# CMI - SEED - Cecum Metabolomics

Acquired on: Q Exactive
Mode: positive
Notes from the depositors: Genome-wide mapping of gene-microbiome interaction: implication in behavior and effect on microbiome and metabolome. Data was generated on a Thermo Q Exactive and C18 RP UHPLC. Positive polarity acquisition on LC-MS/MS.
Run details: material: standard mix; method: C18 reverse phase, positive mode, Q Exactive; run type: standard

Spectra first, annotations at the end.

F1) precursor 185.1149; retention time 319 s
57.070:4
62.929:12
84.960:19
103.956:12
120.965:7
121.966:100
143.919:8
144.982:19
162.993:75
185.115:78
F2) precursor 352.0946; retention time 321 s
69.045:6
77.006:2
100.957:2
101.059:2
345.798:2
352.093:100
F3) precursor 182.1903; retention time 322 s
55.055:3 [C4H7+]
72.937:2
83.086:11 [C6H11+ loss of C6H13N]
100.112:17 [C6H14N+ loss of C6H10]
105.034:1
113.964:3
118.967:3
140.951:2
141.983:1
182.190:100 [precursor]
F4) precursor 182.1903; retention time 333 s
55.055:4 [C4H7+]
72.937:2
83.086:11 [C6H11+ loss of C6H13N]
100.112:18 [C6H14N+ loss of C6H10]
113.964:3
118.967:3
131.974:1
141.983:1
159.969:1
182.190:100 [precursor]
F5) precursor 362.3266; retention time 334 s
57.070:3 [C4H9+]
72.044:4 [C3H6NO+]
88.076:8 [C4H10NO+]
102.091:5 [C5H12NO+]
212.201:33
212.237:24 [C14H30N+]
256.263:53 [C16H34NO+]
257.267:4
344.317:4 [C20H42NO3+ loss of H2O]
362.327:100 [precursor]
F6) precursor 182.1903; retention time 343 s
55.055:4 [C4H7+]
72.937:2
83.086:11 [C6H11+ loss of C6H13N]
100.112:17 [C6H14N+ loss of C6H10]
113.964:3
118.967:4
131.974:1
140.951:1
141.983:1
182.190:100 [precursor]
F7) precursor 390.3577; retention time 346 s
57.070:3
70.065:5 [C4H8N+]
85.101:1
88.076:17 [C4H10NO+]
102.091:13 [C5H12NO+]
240.232:2
284.294:93 [C18H38NO+]
285.297:11
372.348:8 [C22H46NO3+ loss of H2O]
390.358:100 [precursor]
F8) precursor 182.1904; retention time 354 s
55.055:3 [C4H7+]
72.937:2
83.086:10 [C6H11+ loss of C6H13N]
100.112:16 [C6H14N+ loss of C6H10]
113.964:4
118.967:4
131.974:1
141.959:1
141.983:2
182.190:100 [precursor]
F9) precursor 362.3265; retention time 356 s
69.045:6
71.086:4 [C5H11+]
88.076:15 [C4H10NO+]
164.989:15
183.000:5
212.237:15 [C14H30N+]
256.263:65 [C16H34NO+]
270.279:5 [C17H36NO+ loss of C3H8O3]
344.316:6 [C20H42NO3+ loss of H2O]
362.327:100 [precursor]
F10) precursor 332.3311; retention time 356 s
58.066:17 [C3H8N+]
69.070:3 [C5H9+]
91.054:46 [C7H7+]
240.268:23 [C16H34N+ loss of C7H8]
332.331:100 [precursor]
F11) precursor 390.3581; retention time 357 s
70.065:2 [C4H8N+]
88.076:7 [C4H10NO+]
102.091:7 [C5H12NO+]
240.232:3
240.268:36 [C16H34N+]
241.272:3
284.294:49 [C18H38NO+]
285.298:3
372.347:3 [C22H46NO3+ loss of H2O]
390.357:100 [precursor]
F12) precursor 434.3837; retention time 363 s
70.066:4 [C4H8N+]
88.076:12 [C4H10NO+]
89.060:6
102.091:5 [C5H12NO+]
240.233:7
240.268:59 [C16H34N+]
284.294:61 [C18H38NO+]
374.149:4
416.373:5 [C24H50NO4+ loss of H2O]
434.384:100 [precursor]
F13) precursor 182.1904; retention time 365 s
55.055:3 [C4H7+]
72.937:2
83.086:11 [C6H11+ loss of C6H13N]
100.112:18 [C6H14N+ loss of C6H10]
113.964:4
118.967:4
131.974:1
140.951:2
141.983:1
182.190:100 [precursor]
F14) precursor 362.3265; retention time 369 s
57.070:5 [C4H9+]
65.962:4
71.068:4
88.076:17 [C4H10NO+]
100.104:4
102.092:7 [C5H12NO+]
108.113:4
212.238:19 [C14H30N+]
256.263:69 [C16H34NO+]
362.326:100 [precursor]
F15) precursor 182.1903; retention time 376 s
55.055:3 [C4H7+]
72.937:2
83.086:11 [C6H11+ loss of C6H13N]
100.112:17 [C6H14N+ loss of C6H10]
113.964:3
118.967:4
131.974:1
141.921:1
141.983:2
182.190:100 [precursor]
F16) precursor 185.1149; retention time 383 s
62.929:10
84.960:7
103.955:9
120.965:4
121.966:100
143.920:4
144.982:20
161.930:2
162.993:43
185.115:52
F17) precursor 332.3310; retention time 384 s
58.066:12 [C3H8N+]
91.054:42 [C7H7+]
119.086:3 [C9H11+]
119.928:3
140.941:2
226.216:3
240.269:16 [C16H34N+ loss of C7H8]
263.804:2
270.242:4
332.331:100 [precursor]
F18) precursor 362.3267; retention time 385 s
70.066:4 [C4H8N+]
88.076:9 [C4H10NO+]
91.859:4
102.091:6 [C5H12NO+]
212.238:23 [C14H30N+]
255.252:10
256.263:63 [C16H34NO+]
312.370:5
344.315:6 [C20H42NO3+ loss of H2O]
362.327:100 [precursor]
F19) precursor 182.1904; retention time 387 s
55.055:3 [C4H7+]
72.937:2
83.086:11 [C6H11+ loss of C6H13N]
100.112:17 [C6H14N+ loss of C6H10]
113.964:4
118.967:5
131.974:1
140.951:1
141.983:2
182.190:100 [precursor]
F20) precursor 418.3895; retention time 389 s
57.070:4 [C4H9+]
70.065:5 [C4H8N+]
88.076:13 [C4H10NO+]
102.091:12 [C5H12NO+]
268.300:1
312.326:84 [C20H42NO+]
313.328:10
400.379:7 [C24H50NO3+ loss of H2O]
418.389:100 [precursor]

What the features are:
F1 (185.1149): No annotation.
F2 (352.0946): Not annotated.
F3 (182.1903): Composition C12H24N+; not identified further. Likely class: Organonitrogen compounds.
F4 (182.1903): Composition C12H24N+; not identified further. Likely class: Organonitrogen compounds.
F5 (362.3266): C20H44NO4+; most likely C20H43NO4 as [M+H]+. No structure assigned.
Candidates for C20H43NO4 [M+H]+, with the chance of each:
- 0.18 CCCCCCCCCCCCN(CCO)CCOCCOCCO (in silico)
- 0.08 CCCCCCCCCCCCN(CCOCCO)CCOCCO
- 0.74 not listed
F6 (182.1903): Composition C12H24N+; not identified further. Likely class: Organonitrogen compounds.
F7 (390.3577): C22H48NO4+; most likely C22H47NO4 as [M+H]+. No structure assigned.
Candidates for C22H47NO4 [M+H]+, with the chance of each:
- 0.13 CCCCCCCCCCCCCCN(CCO)CCOCCOCCO (in silico)
- 0.87 not listed
F8 (182.1904): Composition C12H24N+; not identified further. Likely class: Organonitrogen compounds.
F9 (362.3265): C20H44NO4+; most likely C20H43NO4 as [M+H]+. No structure assigned.
Candidates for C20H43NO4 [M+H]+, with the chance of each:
- 0.18 CCCCCCCCCCCCN(CCO)CCOCCOCCO (in silico)
- 0.08 CCCCCCCCCCCCN(CCOCCO)CCOCCO
- 0.74 not listed
F10 (332.3311): [M]+ of C23H42N: Benzyl-dimethyl-tetradecylammonium, CCCCCCCCCCCCCC[N+](C)(C)Cc1ccccc1, or an isomer much like it. Likely class: Benzene and substituted derivatives.
Candidates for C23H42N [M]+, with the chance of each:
- 0.97 Benzyl-dimethyl-tetradecylammonium, CCCCCCCCCCCCCC[N+](C)(C)Cc1ccccc1
- 0.03 not listed
F11 (390.3581): C22H48NO4+; most likely C22H47NO4 as [M+H]+. No structure assigned.
Candidates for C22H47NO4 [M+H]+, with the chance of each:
- 0.13 CCCCCCCCCCCCCCN(CCO)CCOCCOCCO (in silico)
- 0.87 not listed
F12 (434.3837): Best ion formula, uncertain: C24H52NO5+.
F13 (182.1904): Composition C12H24N+; not identified further. Likely class: Organonitrogen compounds.
F14 (362.3265): C20H44NO4+; most likely C20H43NO4 as [M+H]+. No structure assigned.
Candidates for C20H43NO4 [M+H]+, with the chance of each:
- 0.18 CCCCCCCCCCCCN(CCO)CCOCCOCCO (in silico)
- 0.08 CCCCCCCCCCCCN(CCOCCO)CCOCCO
- 0.74 not listed
F15 (182.1903): Composition C12H24N+; not identified further. Likely class: Organonitrogen compounds.
F16 (185.1149): Unassigned.
F17 (332.3310): [M]+ of C23H42N: Benzyl-dimethyl-tetradecylammonium, CCCCCCCCCCCCCC[N+](C)(C)Cc1ccccc1, or an isomer much like it.
Candidates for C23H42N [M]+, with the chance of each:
- 0.94 Benzyl-dimethyl-tetradecylammonium, CCCCCCCCCCCCCC[N+](C)(C)Cc1ccccc1
- 0.06 not listed
F18 (362.3267): C20H44NO4+; most likely C20H43NO4 as [M+H]+. No structure assigned.
Candidates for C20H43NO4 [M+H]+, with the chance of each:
- 0.18 CCCCCCCCCCCCN(CCO)CCOCCOCCO (in silico)
- 0.08 CCCCCCCCCCCCN(CCOCCO)CCOCCO
- 0.74 not listed
F19 (182.1904): Composition C12H24N+; not identified further. Likely class: Organonitrogen compounds.
F20 (418.3895): C24H52NO4+; most likely C24H51NO4 as [M+H]+. No structure assigned. Likely class: Organonitrogen compounds.
Candidates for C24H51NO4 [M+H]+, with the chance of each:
- 0.20 CCCCCCCCCCCCCCCCN(CCO)CCOCCOCCO (in silico)
- 0.80 not listed
